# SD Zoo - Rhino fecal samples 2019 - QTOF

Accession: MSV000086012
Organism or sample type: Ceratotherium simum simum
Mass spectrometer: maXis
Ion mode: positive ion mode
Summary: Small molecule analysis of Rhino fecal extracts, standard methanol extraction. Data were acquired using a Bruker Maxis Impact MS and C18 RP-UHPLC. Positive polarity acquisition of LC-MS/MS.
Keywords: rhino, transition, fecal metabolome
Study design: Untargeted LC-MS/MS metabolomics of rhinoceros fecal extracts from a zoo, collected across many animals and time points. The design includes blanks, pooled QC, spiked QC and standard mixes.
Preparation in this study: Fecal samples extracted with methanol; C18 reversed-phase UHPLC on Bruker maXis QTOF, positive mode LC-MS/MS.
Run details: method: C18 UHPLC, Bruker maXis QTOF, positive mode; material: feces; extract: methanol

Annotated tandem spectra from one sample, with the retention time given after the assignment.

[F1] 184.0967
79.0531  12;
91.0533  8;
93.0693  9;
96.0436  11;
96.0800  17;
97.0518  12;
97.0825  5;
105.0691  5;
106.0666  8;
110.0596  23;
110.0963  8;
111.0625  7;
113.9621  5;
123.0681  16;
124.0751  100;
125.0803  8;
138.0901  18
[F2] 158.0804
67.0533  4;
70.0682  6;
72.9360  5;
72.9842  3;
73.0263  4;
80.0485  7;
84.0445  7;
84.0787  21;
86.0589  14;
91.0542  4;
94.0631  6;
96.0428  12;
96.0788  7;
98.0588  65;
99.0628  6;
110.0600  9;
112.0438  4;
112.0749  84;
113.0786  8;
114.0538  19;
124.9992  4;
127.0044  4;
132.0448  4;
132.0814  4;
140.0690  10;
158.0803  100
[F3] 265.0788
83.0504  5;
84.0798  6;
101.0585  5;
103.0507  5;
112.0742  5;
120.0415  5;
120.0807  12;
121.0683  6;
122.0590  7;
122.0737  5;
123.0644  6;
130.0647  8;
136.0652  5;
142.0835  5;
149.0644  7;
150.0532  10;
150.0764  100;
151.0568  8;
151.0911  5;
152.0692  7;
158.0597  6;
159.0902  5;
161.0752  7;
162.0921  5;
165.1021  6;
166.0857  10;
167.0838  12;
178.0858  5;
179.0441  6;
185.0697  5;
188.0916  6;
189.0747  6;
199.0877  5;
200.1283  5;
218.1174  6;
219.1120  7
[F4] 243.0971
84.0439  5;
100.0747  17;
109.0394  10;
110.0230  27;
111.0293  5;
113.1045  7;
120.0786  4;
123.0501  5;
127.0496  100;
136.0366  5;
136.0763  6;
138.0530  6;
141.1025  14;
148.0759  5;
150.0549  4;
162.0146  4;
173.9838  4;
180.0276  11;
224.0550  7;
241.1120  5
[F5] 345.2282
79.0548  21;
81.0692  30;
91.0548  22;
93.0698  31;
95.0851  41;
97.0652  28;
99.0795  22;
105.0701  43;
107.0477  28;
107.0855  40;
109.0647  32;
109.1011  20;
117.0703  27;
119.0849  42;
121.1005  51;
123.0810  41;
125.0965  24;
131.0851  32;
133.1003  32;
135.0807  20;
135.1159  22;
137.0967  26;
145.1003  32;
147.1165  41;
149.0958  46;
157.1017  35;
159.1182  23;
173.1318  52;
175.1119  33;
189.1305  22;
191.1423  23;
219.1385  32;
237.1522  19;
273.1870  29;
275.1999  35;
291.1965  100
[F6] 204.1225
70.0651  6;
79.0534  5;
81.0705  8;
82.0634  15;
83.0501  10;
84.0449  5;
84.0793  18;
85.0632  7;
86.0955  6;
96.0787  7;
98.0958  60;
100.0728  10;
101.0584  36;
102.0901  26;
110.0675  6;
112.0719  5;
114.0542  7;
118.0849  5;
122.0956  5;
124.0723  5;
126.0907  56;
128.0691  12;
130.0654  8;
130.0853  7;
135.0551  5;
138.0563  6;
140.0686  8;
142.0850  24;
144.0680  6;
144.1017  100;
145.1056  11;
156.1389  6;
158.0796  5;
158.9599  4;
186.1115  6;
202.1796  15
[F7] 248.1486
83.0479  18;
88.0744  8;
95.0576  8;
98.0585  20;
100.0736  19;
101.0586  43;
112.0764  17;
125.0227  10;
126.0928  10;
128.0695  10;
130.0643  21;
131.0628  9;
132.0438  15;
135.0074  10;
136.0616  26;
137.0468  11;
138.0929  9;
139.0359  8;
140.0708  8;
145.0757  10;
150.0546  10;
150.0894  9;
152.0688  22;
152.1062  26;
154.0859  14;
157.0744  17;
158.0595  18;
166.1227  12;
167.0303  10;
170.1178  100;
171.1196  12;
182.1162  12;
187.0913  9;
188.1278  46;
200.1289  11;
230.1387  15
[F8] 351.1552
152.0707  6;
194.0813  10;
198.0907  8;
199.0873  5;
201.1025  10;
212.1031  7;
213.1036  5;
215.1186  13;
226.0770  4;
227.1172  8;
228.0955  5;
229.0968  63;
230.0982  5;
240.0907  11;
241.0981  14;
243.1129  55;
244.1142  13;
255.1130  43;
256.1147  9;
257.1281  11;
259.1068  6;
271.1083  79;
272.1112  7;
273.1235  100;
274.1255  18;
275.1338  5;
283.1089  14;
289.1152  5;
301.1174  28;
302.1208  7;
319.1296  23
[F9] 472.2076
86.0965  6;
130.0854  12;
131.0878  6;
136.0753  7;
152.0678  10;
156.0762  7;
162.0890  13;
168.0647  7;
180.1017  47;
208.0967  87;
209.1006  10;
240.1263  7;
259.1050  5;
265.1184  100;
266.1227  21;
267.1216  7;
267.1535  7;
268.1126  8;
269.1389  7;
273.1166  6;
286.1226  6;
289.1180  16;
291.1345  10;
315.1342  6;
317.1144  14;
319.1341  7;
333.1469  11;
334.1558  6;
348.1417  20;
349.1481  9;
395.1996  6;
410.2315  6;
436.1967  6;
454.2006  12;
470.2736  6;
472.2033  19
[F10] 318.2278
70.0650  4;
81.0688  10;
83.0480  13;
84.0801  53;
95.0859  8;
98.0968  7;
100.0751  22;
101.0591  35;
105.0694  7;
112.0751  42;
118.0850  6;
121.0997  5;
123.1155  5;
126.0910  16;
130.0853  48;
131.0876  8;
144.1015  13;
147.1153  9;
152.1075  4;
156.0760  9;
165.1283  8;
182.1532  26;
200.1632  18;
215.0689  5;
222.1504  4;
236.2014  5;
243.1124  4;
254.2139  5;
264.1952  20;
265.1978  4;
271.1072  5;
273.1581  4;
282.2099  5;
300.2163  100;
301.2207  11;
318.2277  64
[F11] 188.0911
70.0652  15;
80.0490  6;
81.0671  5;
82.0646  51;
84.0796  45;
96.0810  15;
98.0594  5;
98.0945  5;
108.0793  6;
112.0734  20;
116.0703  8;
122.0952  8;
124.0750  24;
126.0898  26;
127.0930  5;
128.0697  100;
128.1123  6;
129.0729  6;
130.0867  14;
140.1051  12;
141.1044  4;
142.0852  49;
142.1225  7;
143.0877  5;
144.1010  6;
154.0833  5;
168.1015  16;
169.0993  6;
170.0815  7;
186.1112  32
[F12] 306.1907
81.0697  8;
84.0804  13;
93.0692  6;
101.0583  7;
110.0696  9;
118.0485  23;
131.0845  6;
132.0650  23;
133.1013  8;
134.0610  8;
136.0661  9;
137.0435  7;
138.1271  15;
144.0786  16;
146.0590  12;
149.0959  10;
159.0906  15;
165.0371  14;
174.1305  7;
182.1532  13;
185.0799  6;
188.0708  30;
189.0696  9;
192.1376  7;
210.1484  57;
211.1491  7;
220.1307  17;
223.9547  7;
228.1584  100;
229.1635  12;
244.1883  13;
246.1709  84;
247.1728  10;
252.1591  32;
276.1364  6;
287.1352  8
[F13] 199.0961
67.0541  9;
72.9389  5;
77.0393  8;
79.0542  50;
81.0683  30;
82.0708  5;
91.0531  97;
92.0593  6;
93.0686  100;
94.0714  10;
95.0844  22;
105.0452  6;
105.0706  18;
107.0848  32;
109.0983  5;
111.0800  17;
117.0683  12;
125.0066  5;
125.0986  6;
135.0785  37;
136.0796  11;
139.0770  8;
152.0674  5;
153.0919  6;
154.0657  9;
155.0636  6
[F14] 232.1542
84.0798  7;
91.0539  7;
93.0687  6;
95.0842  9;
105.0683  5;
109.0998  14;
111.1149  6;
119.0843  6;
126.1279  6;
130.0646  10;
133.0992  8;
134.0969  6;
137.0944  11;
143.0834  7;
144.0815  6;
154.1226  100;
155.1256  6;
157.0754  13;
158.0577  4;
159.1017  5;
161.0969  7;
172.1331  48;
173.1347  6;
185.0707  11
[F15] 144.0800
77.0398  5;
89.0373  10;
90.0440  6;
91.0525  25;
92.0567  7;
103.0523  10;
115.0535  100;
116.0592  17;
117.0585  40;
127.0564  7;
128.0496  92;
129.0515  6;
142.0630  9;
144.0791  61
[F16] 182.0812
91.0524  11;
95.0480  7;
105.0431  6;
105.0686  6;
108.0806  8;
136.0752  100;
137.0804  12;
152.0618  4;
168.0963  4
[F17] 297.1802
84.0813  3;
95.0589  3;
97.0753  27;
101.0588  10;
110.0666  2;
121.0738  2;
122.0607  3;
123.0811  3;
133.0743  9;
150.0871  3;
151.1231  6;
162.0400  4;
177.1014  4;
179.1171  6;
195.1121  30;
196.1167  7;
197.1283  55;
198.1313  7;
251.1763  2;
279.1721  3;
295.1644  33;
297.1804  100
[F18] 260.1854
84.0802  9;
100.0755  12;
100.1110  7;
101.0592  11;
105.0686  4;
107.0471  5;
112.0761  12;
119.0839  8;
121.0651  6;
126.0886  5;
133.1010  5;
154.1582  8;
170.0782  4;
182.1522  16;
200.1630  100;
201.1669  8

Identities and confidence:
F1 (184.0967): Ion C9H14NO3+, likely [M+H]+ of C9H13NO3; structure open. Elutes at 2.9 min.
Peak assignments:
  79.0531 C6H7+ (C3H7NO3 lost)
  91.0533 C7H7+ (C2H7NO3 lost)
  93.0693 C7H9+ (C2H5NO3 lost)
  96.0436 C5H6NO+ (C4H8O2 lost)
  96.0800 C6H10N+ (C3H4O3 lost)
  105.0691 C8H9+ (CH5NO3 lost)
  106.0666 C7H8N+ (C2H6O3 lost)
  110.0596 C6H8NO+ (C3H6O2 lost)
  110.0963 C7H12N+ (C2H2O3 lost)
  124.0751 C7H10NO+ (C2H4O2 lost)
  138.0901 C8H12NO+ (CH2O2 lost)
F2 (158.0804): Ion formula C7H12NO3+; adduct and structure open. Elutes at 0.5 min.
Peak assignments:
  67.0533 C5H7+ (C2H5NO3 lost)
  73.0263 C3H5O2+ (C4H7NO lost)
  80.0485 C5H6N+ (C2H6O3 lost)
  84.0445 C4H6NO+ (C3H6O2 lost)
  84.0787 C5H10N+ (C2H2O3 lost)
  86.0589 C4H8NO+ (C3H4O2 lost)
  94.0631 C6H8N+ (CH2O2 + H2O lost)
  96.0428 C5H6NO+ (C2H6O2 lost)
  96.0788 C6H10N+ (CH2O3 lost)
  98.0588 C5H8NO+ (C2H4O2 lost)
  110.0600 C6H8NO+ (CH4O2 lost)
  112.0749 C6H10NO+ (CH2O2 lost)
  114.0538 C5H8NO2+ (C2H4O lost)
  140.0690 C7H10NO2+ (H2O lost)
  158.0803 C7H12NO3+ (precursor)
F3 (265.0788): Ion C10H14N2NaO5+, likely [M+Na]+ of C10H14N2O5; structure open. This ion alone may not settle the call. Elutes at 0.6 min.
Peak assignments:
  83.0504 C5H7O+ (C5H7N2NaO4 lost)
  84.0798 C5H10N+ (C5H4NNaO5 lost)
  101.0585 C5H9O2+ (C5H5N2NaO3 lost)
  120.0415 C5H7NNaO+ (C5H7NO4 lost)
  120.0807 C8H10N+ (C2H4NNaO5 lost)
  123.0644 C4H11O4+ (C6H3N2NaO lost)
  130.0647 C9H8N+ (CH6NNaO5 lost)
  150.0764 C5H12NO4+ (C5H2NNaO lost)
  159.0902 C8H12N2Na+ (C2H2O5 lost)
  166.0857 C9H12NO2+ (CH2NNaO3 lost)
  178.0858 C10H12NO2+ (H2NNaO3 lost)
  185.0697 C9H10N2NaO+ (CH4O4 lost)
  188.0916 C8H14NO4+ (C2NNaO lost)
F4 (243.0971): Ion C10H15N2O5+, likely [M+H]+ of C10H14N2O5; structure open. Elutes at 0.6 min.
Possible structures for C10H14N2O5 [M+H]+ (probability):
  Cc1cn(CC2COC(CO)O2)c(=O)[nH]c1=O 0.08
  Thymidine, Cc1cn(C2CC(O)C(CO)O2)c(=O)[nH]c1=O 0.04
  Cc1cn(C2OCC(O)C2CO)c(=O)nc1O 0.03
  not listed 0.85
Peak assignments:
  84.0439 C4H6NO+ (C6H9NO4 lost)
  100.0747 C5H10NO+ (C5H5NO4 lost)
  109.0394 C5H5N2O+ (C5H10O4 lost)
  110.0230 C5H4NO2+ (C5H11NO3 lost)
  120.0786 C8H10N+ (C2H5NO5 lost)
  127.0496 C5H7N2O2+ (C5H8O3 lost)
  136.0763 C8H10NO+ (C2H5NO4 lost)
  138.0530 C7H8NO2+ (C3H7NO3 lost)
  141.1025 C7H13N2O+ (C3H2O4 lost)
  148.0759 C9H10NO+ (CH5NO4 lost)
  150.0549 C8H8NO2+ (C2H7NO3 lost)
  180.0276 C8H6NO4+ (C2H9NO lost)
F5 (345.2282): Ion C18H33O6+, likely [M+H]+ of C18H32O6; structure open. Elutes at 4.2 min.
Possible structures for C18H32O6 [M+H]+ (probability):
  delta14-9-PhytoF, CCC(O)C=CC(O)C1CC(O)C(CCCCCCCC(=O)O)O1 0.08
  FA 18:2+4O, CCC(O)C1CC(O)C(C=CC(O)CCCCCCCC(=O)O)O1 0.05
  delta14-10-PhytoF, CCC(O)C=CC1OC(C(O)CCCCCCCC(=O)O)CC1O 0.04
  not listed 0.83
Peak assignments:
  79.0548 C6H7+
  81.0692 C6H9+
  91.0548 C7H7+
  93.0698 C7H9+
  95.0851 C7H11+
  97.0652 C6H9O+
  99.0795 C6H11O+
  105.0701 C8H9+
  107.0477 C7H7O+
  107.0855 C8H11+
  109.0647 C7H9O+
  109.1011 C8H13+
  117.0703 C9H9+
  119.0849 C9H11+
  121.1005 C9H13+
  123.0810 C8H11O+
  125.0965 C8H13O+
  131.0851 C10H11+
  133.1003 C10H13+
  135.0807 C9H11O+
  135.1159 C10H15+
  137.0967 C9H13O+
  145.1003 C11H13+
  147.1165 C11H15+ (C7H18O6 lost)
  149.0958 C10H13O+ (C8H20O5 lost)
  157.1017 C12H13+ (C6H20O6 lost)
  159.1182 C12H15+ (C6H18O6 lost)
  173.1318 C13H17+ (C5H16O6 lost)
  175.1119 C12H15O+ (C6H18O5 lost)
  273.1870 C18H25O2+ (H8O4 lost)
  291.1965 C18H27O3+ (3 H2O lost)
F6 (204.1225): Ion formula C9H18NO4+; adduct and structure open. Elutes at 0.4 min.
Peak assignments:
  70.0651 C4H8N+ (C5H10O4 lost)
  79.0534 C6H7+ (C3H11NO4 lost)
  81.0705 C6H9+ (C3H9NO4 lost)
  82.0634 C5H8N+ (C4H10O4 lost)
  83.0501 C5H7O+ (C4H11NO3 lost)
  84.0449 C4H6NO+ (C5H12O3 lost)
  84.0793 C5H10N+ (C4H8O4 lost)
  85.0632 C5H9O+ (C4H9NO3 lost)
  86.0955 C5H12N+ (C4H6O4 lost)
  96.0787 C6H10N+ (C3H8O4 lost)
  98.0958 C6H12N+ (C3H6O4 lost)
  101.0584 C5H9O2+ (C4H9NO2 lost)
  102.0901 C5H12NO+ (C4H6O3 lost)
  114.0542 C5H8NO2+ (C4H10O2 lost)
  118.0849 C5H12NO2+ (C4H6O2 lost)
  122.0956 C8H12N+ (CH6O4 lost)
  126.0907 C7H12NO+ (C2H6O3 lost)
  128.0691 C6H10NO2+ (C3H8O2 lost)
  130.0853 C6H12NO2+ (C3H6O2 lost)
  138.0563 C7H8NO2+ (C2H10O2 lost)
  140.0686 C7H10NO2+ (C2H8O2 lost)
  142.0850 C7H12NO2+ (C2H6O2 lost)
  144.1017 C7H14NO2+ (C2H4O2 lost)
  158.0796 C7H12NO3+ (C2H6O lost)
  186.1115 C9H16NO3+ (H2O lost)
F7 (248.1486): Best ion formula, uncertain: C11H22NO5+. Elutes at 0.4 min.
Peak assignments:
  83.0479 C5H7O+ (C6H15NO4 lost)
  88.0744 C4H10NO+ (C7H12O4 lost)
  98.0585 C5H8NO+ (C6H14O4 lost)
  100.0736 C5H10NO+ (C6H12O4 lost)
  101.0586 C5H9O2+ (C6H13NO3 lost)
  112.0764 C6H10NO+ (C5H12O4 lost)
  125.0227 C6H5O3+ (C5H17NO2 lost)
  126.0928 C7H12NO+ (C4H10O4 lost)
  128.0695 C6H10NO2+ (C5H12O3 lost)
  130.0643 C9H8N+ (C2H14O5 lost)
  132.0438 C8H6NO+ (C3H16O4 lost)
  136.0616 C4H10NO4+ (C7H12O lost)
  150.0546 C8H8NO2+ (C3H14O3 lost)
  150.0894 C9H12NO+ (C2H10O4 lost)
  152.0688 C8H10NO2+ (C3H12O3 lost)
  152.1062 C9H14NO+ (C2H8O4 lost)
  154.0859 C8H12NO2+ (C3H10O3 lost)
  166.1227 C10H16NO+ (CH6O4 lost)
  170.1178 C9H16NO2+ (C2H6O3 lost)
  182.1162 C10H16NO2+ (CH6O3 lost)
  188.1278 C9H18NO3+ (C2H4O2 lost)
  200.1289 C10H18NO3+ (CH4O2 lost)
  230.1387 C11H20NO4+ (H2O lost)
F8 (351.1552): Ion C17H23N2O6+, likely [M+H]+ of C17H22N2O6; structure open. Elutes at 3.2 min.
Peak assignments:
  152.0707 C8H10NO2+ (C9H13NO4 lost)
  194.0813 C10H12NO3+ (C7H11NO3 lost)
  198.0907 C13H12NO+ (C4H11NO5 lost)
  199.0873 C12H11N2O+ (C5H12O5 lost)
  201.1025 C12H13N2O+ (C5H10O5 lost)
  213.1036 C13H13N2O+ (C4H10O5 lost)
  215.1186 C13H15N2O+ (C4H8O5 lost)
  227.1172 C14H15N2O+ (C3H8O5 lost)
  229.0968 C13H13N2O2+ (C4H10O4 lost)
  241.0981 C14H13N2O2+ (C3H10O4 lost)
  243.1129 C14H15N2O2+ (C3H8O4 lost)
  255.1130 C15H15N2O2+ (C2H8O4 lost)
  257.1281 C15H17N2O2+ (C2H6O4 lost)
  259.1068 C14H15N2O3+ (C3H8O3 lost)
  271.1083 C15H15N2O3+ (C2H8O3 lost)
  273.1235 C15H17N2O3+ (C2H6O3 lost)
  283.1089 C16H15N2O3+ (CH8O3 lost)
  289.1152 C15H17N2O4+ (C2H6O2 lost)
  301.1174 C16H17N2O4+ (CH6O2 lost)
  319.1296 C16H19N2O5+ (CH4O lost)
F9 (472.2076): Ion formula C24H30N3O7+; adduct and structure open. Elutes at 3.0 min.
Peak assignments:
  86.0965 C5H12N+
  130.0854 C6H12NO2+
  136.0753 C8H10NO+
  156.0762 C6H10N3O2+
  162.0890 C10H12NO+
  168.0647 C8H10NO3+
  180.1017 C10H14NO2+
  208.0967 C11H14NO3+
  259.1050 C14H15N2O3+
  267.1535 C10H23N2O6+
  268.1126 C8H18N3O7+
  269.1389 C14H21O5+
  319.1341 C21H19O3+ (C3H11N3O4 lost)
  348.1417 C18H22NO6+ (C6H8N2O lost)
  395.1996 C23H27N2O4+ (CH3NO3 lost)
  454.2006 C24H28N3O6+ (H2O lost)
  472.2033 C24H30N3O7+ (precursor)
F10 (318.2278): Ion C16H32NO5+, likely [M+H]+ of C16H31NO5; structure open. Elutes at 3.2 min.
Peak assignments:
  70.0650 C4H8N+
  81.0688 C6H9+
  83.0480 C5H7O+
  84.0801 C5H10N+
  95.0859 C7H11+
  98.0968 C6H12N+
  100.0751 C5H10NO+
  101.0591 C5H9O2+
  105.0694 C8H9+
  112.0751 C6H10NO+
  118.0850 C5H12NO2+
  121.0997 C9H13+ (C7H19NO5 lost)
  123.1155 C9H15+ (C7H17NO5 lost)
  126.0910 C7H12NO+ (C9H20O4 lost)
  130.0853 C6H12NO2+ (C10H20O3 lost)
  144.1015 C7H14NO2+ (C9H18O3 lost)
  147.1153 C11H15+ (C5H17NO5 lost)
  152.1075 C9H14NO+ (C7H18O4 lost)
  165.1283 C11H17O+ (C5H15NO4 lost)
  182.1532 C11H20NO+ (C5H12O4 lost)
  200.1632 C11H22NO2+ (C5H10O3 lost)
  222.1504 C13H20NO2+ (C3H12O3 lost)
  236.2014 C15H26NO+ (CH6O4 lost)
  264.1952 C16H26NO2+ (3 H2O lost)
  300.2163 C16H30NO4+ (H2O lost)
  318.2277 C16H32NO5+ (precursor)
F11 (188.0911): Ion C8H14NO4+, likely [M+H]+ of C8H13NO4; structure open. Elutes at 0.3 min.
Possible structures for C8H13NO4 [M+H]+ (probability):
  1-(2-carboxyethyl)pyrrolidine-2-carboxylic acid, O=C(O)CCN1CCCC1C(=O)O 0.07
  6-(carboxymethyl)piperidine-2-carboxylic acid, O=C(O)CC1CCCC(C(=O)O)N1 0.06
  not listed 0.87
Peak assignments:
  70.0652 C4H8N+ (C4H6O4 lost)
  80.0490 C5H6N+ (C3H8O4 lost)
  82.0646 C5H8N+ (C3H6O4 lost)
  84.0796 C5H10N+ (C3H4O4 lost)
  96.0810 C6H10N+ (C2H4O4 lost)
  98.0594 C5H8NO+ (C3H6O3 lost)
  98.0945 C6H12N+ (C2H2O4 lost)
  108.0793 C7H10N+ (CH4O4 lost)
  112.0734 C6H10NO+ (C2H4O3 lost)
  116.0703 C5H10NO2+ (C3H4O2 lost)
  124.0750 C7H10NO+ (CH2O2 + H2O lost)
  126.0898 C7H12NO+ (CH2O3 lost)
  128.0697 C6H10NO2+ (C2H4O2 lost)
  130.0867 C6H12NO2+ (C2H2O2 lost)
  142.0852 C7H12NO2+ (CH2O2 lost)
  144.1010 C7H14NO2+ (CO2 lost)
  170.0815 C8H12NO3+ (H2O lost)
F12 (306.1907): Ion C14H28NO6+, likely [M+H]+ of C14H27NO6; structure open. Elutes at 2.7 min.
Peak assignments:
  81.0697 C6H9+
  84.0804 C5H10N+
  93.0692 C7H9+
  101.0583 C5H9O2+
  118.0485 C4H8NO3+ (C10H20O3 lost)
  131.0845 C10H11+ (C4H17NO6 lost)
  132.0650 C5H10NO3+ (C9H18O3 lost)
  133.1013 C10H13+ (C4H15NO6 lost)
  134.0610 C8H8NO+ (C6H20O5 lost)
  137.0435 C4H9O5+ (C10H19NO lost)
  138.1271 C9H16N+ (C5H12O6 lost)
  144.0786 C10H10N+ (C4H18O6 lost)
  146.0590 C9H8NO+ (C5H20O5 lost)
  149.0959 C10H13O+ (C4H15NO5 lost)
  165.0371 C5H9O6+ (C9H19N lost)
  182.1532 C11H20NO+ (C3H8O5 lost)
  192.1376 C12H18NO+ (C2H10O5 lost)
  210.1484 C12H20NO2+ (C2H8O4 lost)
  220.1307 C13H18NO2+ (CH10O4 lost)
  228.1584 C12H22NO3+ (C2H6O3 lost)
  244.1883 C13H26NO3+ (CH2O3 lost)
  246.1709 C12H24NO4+ (C2H4O2 lost)
  252.1591 C14H22NO3+ (3 H2O lost)
F13 (199.0961): Ion C10H15O4+, likely [M+H]+ of C10H14O4; structure open. Elutes at 2.9 min.
Peak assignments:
  67.0541 C5H7+ (C5H8O4 lost)
  77.0393 C6H5+ (C4H10O4 lost)
  79.0542 C6H7+ (C4H8O4 lost)
  81.0683 C6H9+ (C4H6O4 lost)
  91.0531 C7H7+ (C3H8O4 lost)
  93.0686 C7H9+ (C3H6O4 lost)
  95.0844 C7H11+ (C3H4O4 lost)
  105.0706 C8H9+ (C2H6O4 lost)
  107.0848 C8H11+ (C2H4O4 lost)
  111.0800 C7H11O+ (C3H4O3 lost)
  117.0683 C9H9+ (CH6O4 lost)
  135.0785 C9H11O+ (CH2O2 + H2O lost)
  153.0919 C9H13O2+ (CH2O2 lost)
F14 (232.1542): Ion formula C11H22NO4+; adduct and structure open. Elutes at 2.6 min.
Peak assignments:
  84.0798 C5H10N+ (C6H12O4 lost)
  91.0539 C7H7+ (C4H15NO4 lost)
  93.0687 C7H9+ (C4H13NO4 lost)
  95.0842 C7H11+ (C4H11NO4 lost)
  105.0683 C8H9+ (C3H13NO4 lost)
  109.0998 C8H13+ (C3H9NO4 lost)
  111.1149 C8H15+ (C3H7NO4 lost)
  119.0843 C9H11+ (C2H11NO4 lost)
  126.1279 C8H16N+ (C3H6O4 lost)
  130.0646 C9H8N+ (C2H14O4 lost)
  133.0992 C10H13+ (CH9NO4 lost)
  134.0969 C9H12N+ (C2H10O4 lost)
  137.0944 C9H13O+ (C2H9NO3 lost)
  143.0834 C11H11+ (H11NO4 lost)
  144.0815 C10H10N+ (CH12O4 lost)
  154.1226 C9H16NO+ (C2H6O3 lost)
  159.1017 C8H15O3+ (C3H7NO lost)
  161.0969 C11H13O+ (H9NO3 lost)
  172.1331 C9H18NO2+ (C2H4O2 lost)
F15 (144.0800): Ion formula C10H10N+; adduct and structure open. Class: Indoles and derivatives. Elutes at 1.4 min.
Peak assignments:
  77.0398 C6H5+ (C4H5N lost)
  89.0373 C7H5+ (C3H5N lost)
  91.0525 C7H7+ (C3H3N lost)
  103.0523 C8H7+ (C2H3N lost)
  115.0535 C9H7+ (CH3N lost)
  128.0496 C9H6N+ (CH4 lost)
  144.0791 C10H10N+ (precursor)
F16 (182.0812): Ion C9H12NO3+, likely [M+H]+ of C9H11NO3; structure open. Elutes at 3.8 min.
Peak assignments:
  91.0524 C7H7+ (C2H5NO3 lost)
  95.0480 C6H7O+ (C3H5NO2 lost)
  105.0686 C8H9+ (CH3NO3 lost)
  108.0806 C7H10N+ (C2H2O3 lost)
  136.0752 C8H10NO+ (CH2O2 lost)
F17 (297.1802): Best ion formula, uncertain: C15H25N2O4+. Elutes at 2.5 min.
Peak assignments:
  84.0813 C5H10N+
  95.0589 C5H7N2+
  97.0753 C5H9N2+
  101.0588 C5H9O2+ (C10H16N2O2 lost)
  121.0738 C7H9N2+ (C8H16O4 lost)
  122.0607 C7H8NO+ (C8H17NO3 lost)
  123.0811 C8H11O+ (C7H14N2O3 lost)
  133.0743 C8H9N2+ (C7H16O4 lost)
  151.1231 C9H15N2+ (C6H10O4 lost)
  177.1014 C10H13N2O+ (C5H12O3 lost)
  179.1171 C10H15N2O+ (C5H10O3 lost)
  195.1121 C10H15N2O2+ (C5H10O2 lost)
  197.1283 C10H17N2O2+ (C5H8O2 lost)
  251.1763 C14H23N2O2+ (CH2O2 lost)
  279.1721 C15H23N2O3+ (H2O lost)
  297.1804 C15H25N2O4+ (precursor)
F18 (260.1854): Ion formula C13H26NO4+; adduct and structure open. Elutes at 3.1 min.
Peak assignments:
  84.0802 C5H10N+ (C8H16O4 lost)
  100.0755 C5H10NO+ (C8H16O3 lost)
  100.1110 C6H14N+ (C7H12O4 lost)
  101.0592 C5H9O2+ (C8H17NO2 lost)
  105.0686 C8H9+ (C5H17NO4 lost)
  107.0471 C7H7O+ (C6H19NO3 lost)
  112.0761 C6H10NO+ (C7H16O3 lost)
  119.0839 C9H11+ (C4H15NO4 lost)
  121.0651 C8H9O+ (C5H17NO3 lost)
  133.1010 C10H13+ (C3H13NO4 lost)
  154.1582 C10H20N+ (C3H6O4 lost)
  182.1522 C11H20NO+ (C2H6O3 lost)
  200.1630 C11H22NO2+ (C2H4O2 lost)
